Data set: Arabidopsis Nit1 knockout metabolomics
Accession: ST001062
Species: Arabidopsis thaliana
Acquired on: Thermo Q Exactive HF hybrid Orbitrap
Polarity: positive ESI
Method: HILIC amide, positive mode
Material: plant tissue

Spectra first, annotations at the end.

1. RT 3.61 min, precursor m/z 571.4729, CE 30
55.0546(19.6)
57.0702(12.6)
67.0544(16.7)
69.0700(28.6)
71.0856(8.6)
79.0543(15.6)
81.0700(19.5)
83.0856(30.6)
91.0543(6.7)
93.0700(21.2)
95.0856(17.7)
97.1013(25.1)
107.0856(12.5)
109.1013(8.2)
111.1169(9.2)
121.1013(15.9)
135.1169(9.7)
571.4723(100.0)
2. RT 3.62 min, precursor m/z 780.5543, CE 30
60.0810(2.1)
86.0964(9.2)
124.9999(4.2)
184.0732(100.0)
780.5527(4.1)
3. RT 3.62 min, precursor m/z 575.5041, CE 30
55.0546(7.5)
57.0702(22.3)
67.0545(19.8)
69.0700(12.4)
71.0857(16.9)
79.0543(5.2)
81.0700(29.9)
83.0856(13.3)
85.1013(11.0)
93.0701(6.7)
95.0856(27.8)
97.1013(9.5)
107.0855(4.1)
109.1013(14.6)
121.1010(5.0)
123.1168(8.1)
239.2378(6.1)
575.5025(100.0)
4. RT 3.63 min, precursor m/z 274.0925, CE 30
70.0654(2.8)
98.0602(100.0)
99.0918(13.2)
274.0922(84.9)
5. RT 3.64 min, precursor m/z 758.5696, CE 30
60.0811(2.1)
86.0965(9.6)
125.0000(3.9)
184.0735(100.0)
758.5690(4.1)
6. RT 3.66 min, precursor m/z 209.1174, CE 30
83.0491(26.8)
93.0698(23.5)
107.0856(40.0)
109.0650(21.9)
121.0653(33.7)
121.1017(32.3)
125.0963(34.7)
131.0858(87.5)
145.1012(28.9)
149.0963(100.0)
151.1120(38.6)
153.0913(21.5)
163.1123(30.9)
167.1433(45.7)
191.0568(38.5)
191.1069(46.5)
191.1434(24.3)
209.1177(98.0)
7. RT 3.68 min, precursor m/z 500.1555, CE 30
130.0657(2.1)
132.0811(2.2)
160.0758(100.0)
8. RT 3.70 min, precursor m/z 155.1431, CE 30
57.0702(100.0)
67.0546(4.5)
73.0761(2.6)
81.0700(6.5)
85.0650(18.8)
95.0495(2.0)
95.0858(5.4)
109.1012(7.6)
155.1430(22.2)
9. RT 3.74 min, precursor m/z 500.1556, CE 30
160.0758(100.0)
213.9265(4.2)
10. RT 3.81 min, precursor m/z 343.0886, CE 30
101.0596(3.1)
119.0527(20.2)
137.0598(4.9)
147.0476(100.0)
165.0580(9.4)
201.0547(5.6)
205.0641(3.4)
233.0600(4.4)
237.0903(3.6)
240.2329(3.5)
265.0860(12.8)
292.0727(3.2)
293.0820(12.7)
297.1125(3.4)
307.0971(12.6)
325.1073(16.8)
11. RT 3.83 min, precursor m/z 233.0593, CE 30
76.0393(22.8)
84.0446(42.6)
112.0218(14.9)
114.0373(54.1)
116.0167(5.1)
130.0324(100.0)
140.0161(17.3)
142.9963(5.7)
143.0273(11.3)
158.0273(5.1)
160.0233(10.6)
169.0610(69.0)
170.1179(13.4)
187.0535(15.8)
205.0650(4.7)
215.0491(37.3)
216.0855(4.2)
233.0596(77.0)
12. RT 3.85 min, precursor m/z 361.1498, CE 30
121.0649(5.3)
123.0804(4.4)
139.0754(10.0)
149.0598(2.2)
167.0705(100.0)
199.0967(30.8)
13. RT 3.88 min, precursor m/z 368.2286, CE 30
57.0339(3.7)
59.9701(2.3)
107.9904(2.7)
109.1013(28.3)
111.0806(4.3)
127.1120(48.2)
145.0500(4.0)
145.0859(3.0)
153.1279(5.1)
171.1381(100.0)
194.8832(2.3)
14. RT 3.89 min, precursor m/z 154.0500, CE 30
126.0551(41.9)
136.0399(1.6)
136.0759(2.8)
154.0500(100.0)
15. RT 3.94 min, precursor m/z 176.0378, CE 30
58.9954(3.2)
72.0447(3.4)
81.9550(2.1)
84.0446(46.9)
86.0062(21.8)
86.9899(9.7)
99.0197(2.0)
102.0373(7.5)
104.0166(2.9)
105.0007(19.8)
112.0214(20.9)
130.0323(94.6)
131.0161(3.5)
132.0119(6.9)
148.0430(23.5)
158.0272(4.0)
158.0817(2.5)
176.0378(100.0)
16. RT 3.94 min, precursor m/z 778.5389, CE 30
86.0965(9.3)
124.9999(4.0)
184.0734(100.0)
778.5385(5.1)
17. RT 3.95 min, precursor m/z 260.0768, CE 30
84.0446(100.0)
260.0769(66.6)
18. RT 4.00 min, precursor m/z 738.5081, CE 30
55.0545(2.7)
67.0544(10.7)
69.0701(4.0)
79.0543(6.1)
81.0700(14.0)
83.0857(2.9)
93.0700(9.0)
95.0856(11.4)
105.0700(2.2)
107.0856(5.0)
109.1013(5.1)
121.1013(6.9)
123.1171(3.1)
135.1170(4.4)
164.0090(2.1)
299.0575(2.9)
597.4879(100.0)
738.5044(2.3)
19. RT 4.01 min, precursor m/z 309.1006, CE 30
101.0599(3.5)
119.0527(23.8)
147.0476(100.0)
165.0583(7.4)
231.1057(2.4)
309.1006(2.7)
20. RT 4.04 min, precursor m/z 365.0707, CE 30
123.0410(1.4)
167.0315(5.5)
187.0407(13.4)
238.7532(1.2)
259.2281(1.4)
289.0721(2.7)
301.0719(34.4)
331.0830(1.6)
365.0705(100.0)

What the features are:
1 (571.4729): Composition C37H63O4+; not identified further. Likely class: Glycerolipids.
Peak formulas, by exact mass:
55.0546: C4H7+
57.0702: C4H9+
67.0544: C5H7+
69.0700: C5H9+
71.0856: C5H11+
79.0543: C6H7+
81.0700: C6H9+
83.0856: C6H11+
91.0543: C7H7+
93.0700: C7H9+
95.0856: C7H11+
97.1013: C7H13+
107.0856: C8H11+
109.1013: C8H13+
111.1169: C8H15+
121.1013: C9H13+
135.1169: C10H15+
571.4723: precursor
2 (780.5543): Lipid: PC 36:5 (C44H78NO8P, [M+H]+). Only the total of carbons and double bonds is known.
Peak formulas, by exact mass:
86.0964: C5H12N+
124.9999: C2H6O4P+
184.0732: C5H15NO4P+
780.5527: precursor
3 (575.5041): C37H67O4+; most likely C37H68O5 as [M+H-H2O]+. No structure assigned. Likely class: Glycerolipids.
Peak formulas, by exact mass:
55.0546: C4H7+
57.0702: C4H9+
67.0545: C5H7+
69.0700: C5H9+
71.0857: C5H11+
79.0543: C6H7+
81.0700: C6H9+
83.0856: C6H11+
85.1013: C6H13+
93.0701: C7H9+
95.0856: C7H11+
97.1013: C7H13+
107.0855: C8H11+
109.1013: C8H13+
121.1010: C9H13+
123.1168: C9H15+
239.2378: C16H31O+
575.5025: precursor
4 (274.0925): Best formula C11H15NO7 as [M+H]+; not identified further.
Peak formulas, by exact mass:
98.0602: C5H8NO+
274.0922: precursor
5 (758.5696): Fragments are those of a phosphatidylcholine. Mass fits PC 34:2, C42H80NO8P, as [M+H]+.
Peak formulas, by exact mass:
86.0965: C5H12N+
184.0735: C5H15NO4P+
758.5690: precursor
6 (209.1174): Composition C12H17O3+; not identified further. Confidence 1.00.
Peak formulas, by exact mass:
83.0491: C5H7O+
93.0698: C7H9+
107.0856: C8H11+
109.0650: C7H9O+
121.0653: C8H9O+ (loss of C4H8O2)
121.1017: C9H13+ (loss of C3H4O3)
125.0963: C8H13O+ (loss of C4H4O2)
131.0858: C10H11+ (loss of C2H6O3)
145.1012: C11H13+ (loss of CH2O2 + H2O)
149.0963: C10H13O+ (loss of C2H4O2)
151.1120: C10H15O+ (loss of C2H2O2)
153.0913: C9H13O2+ (loss of C3H4O)
163.1123: C11H15O+ (loss of CH2O2)
191.1069: C12H15O2+ (loss of H2O)
209.1177: precursor
7 (500.1555): No confident match or formula.
8 (155.1431): C10H19O+; most likely C10H18O as [M+H]+. No structure assigned. Confidence 0.83.
Peak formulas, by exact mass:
57.0702: C4H9+ (loss of C6H10O)
67.0546: C5H7+ (loss of C5H12O)
81.0700: C6H9+ (loss of C4H10O)
85.0650: C5H9O+ (loss of C5H10)
95.0858: C7H11+ (loss of C3H8O)
109.1012: C8H13+ (loss of C2H6O)
155.1430: precursor
9 (500.1556): Unassigned.
10 (343.0886): Unassigned.
11 (233.0593): Composition C8H13N2O4S+; not identified further. Likely class: Carboxylic acids and derivatives. Confidence 0.99.
Peak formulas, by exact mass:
76.0393: C2H6NO2+
84.0446: C4H6NO+
112.0218: C5H6NS+
114.0373: C5H8NS+
116.0167: C4H6NOS+
130.0324: C5H8NOS+
140.0161: C6H6NOS+ (loss of C2H7NO3)
143.0273: C5H7N2OS+ (loss of C3H6O3)
158.0273: C6H8NO2S+ (loss of C2H5NO2)
169.0610: C7H9N2O3+ (loss of CH4OS)
187.0535: C7H11N2O2S+ (loss of CH2O2)
205.0650: C7H13N2O3S+ (loss of CO)
215.0491: C8H11N2O3S+ (loss of H2O)
233.0596: precursor
12 (361.1498): C16H25O9+; most likely C16H24O9 as [M+H]+. No structure assigned. Confidence 0.97.
Chance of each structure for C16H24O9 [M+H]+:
COC(=O)C1=COC(OC2OC(CO)C(O)C(O)C2O)C2CCCC12 (in silico): 13%
other: 87%
Peak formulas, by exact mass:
121.0649: C8H9O+
123.0804: C8H11O+
139.0754: C8H11O2+
167.0705: C9H11O3+
199.0967: C10H15O4+
13 (368.2286): C16H34NO8+; most likely C16H30O8 as [M+NH4]+. No structure assigned.
Peak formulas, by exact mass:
109.1013: C8H13+
111.0806: C7H11O+
127.1120: C8H15O+
145.0500: C6H9O4+
153.1279: C10H17O+
171.1381: C10H19O2+
14 (154.0500): C7H8NO3+; most likely C7H7NO3 as [M+H]+. No structure assigned. Likely class: Pyridines and derivatives. Confidence 0.99.
Peak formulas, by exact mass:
126.0551: C6H8NO2+ (loss of CO)
154.0500: precursor
15 (176.0378): Composition C6H10NO3S+; not identified further. Likely class: Carboxylic acids and derivatives. Confidence 1.00.
Peak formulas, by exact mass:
84.0446: C4H6NO+ (loss of C2H4O2S)
86.0062: C3H4NS+ (loss of C3H6O3)
86.9899: C3H3OS+ (loss of C3H7NO2)
102.0373: C4H8NS+ (loss of C2H2O3)
105.0007: C3H5O2S+ (loss of C3H5NO)
112.0214: C5H6NS+ (loss of CH2O2 + H2O)
130.0323: C5H8NOS+ (loss of CH2O2)
132.0119: C4H6NO2S+ (loss of C2H4O)
148.0430: C5H10NO2S+ (loss of CO)
158.0272: C6H8NO2S+ (loss of H2O)
176.0378: precursor
16 (778.5389): C44H77NO8P+; most likely C44H76NO8P as [M+H]+. No structure assigned. Likely class: Glycerophospholipids. Confidence 0.97.
Peak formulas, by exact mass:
86.0965: C5H12N+
124.9999: C2H6O4P+
184.0734: C5H15NO4P+
778.5385: precursor
17 (260.0768): Composition C10H14NO7+; not identified further.
Peak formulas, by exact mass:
84.0446: C4H6NO+
260.0769: precursor
18 (738.5081): Level 3: PE 36:5 | C41H72NO8P | [M+H]+. Sum composition; the individual chains are not resolved.
Peak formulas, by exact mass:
67.0544: C5H7+
79.0543: C6H7+
81.0700: C6H9+
93.0700: C7H9+
95.0856: C7H11+
107.0856: C8H11+
109.1013: C8H13+
121.1013: C9H13+
135.1170: C10H15+
597.4879: C39H65O4+
738.5044: precursor
19 (309.1006): Ion formula probably C12H21O7S+. This ion alone may not settle the call. Confidence 0.87.
Peak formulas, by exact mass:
119.0527: C5H11OS+
147.0476: C6H11O2S+
165.0583: C6H13O3S+
309.1006: precursor
20 (365.0707): No confident match or formula.
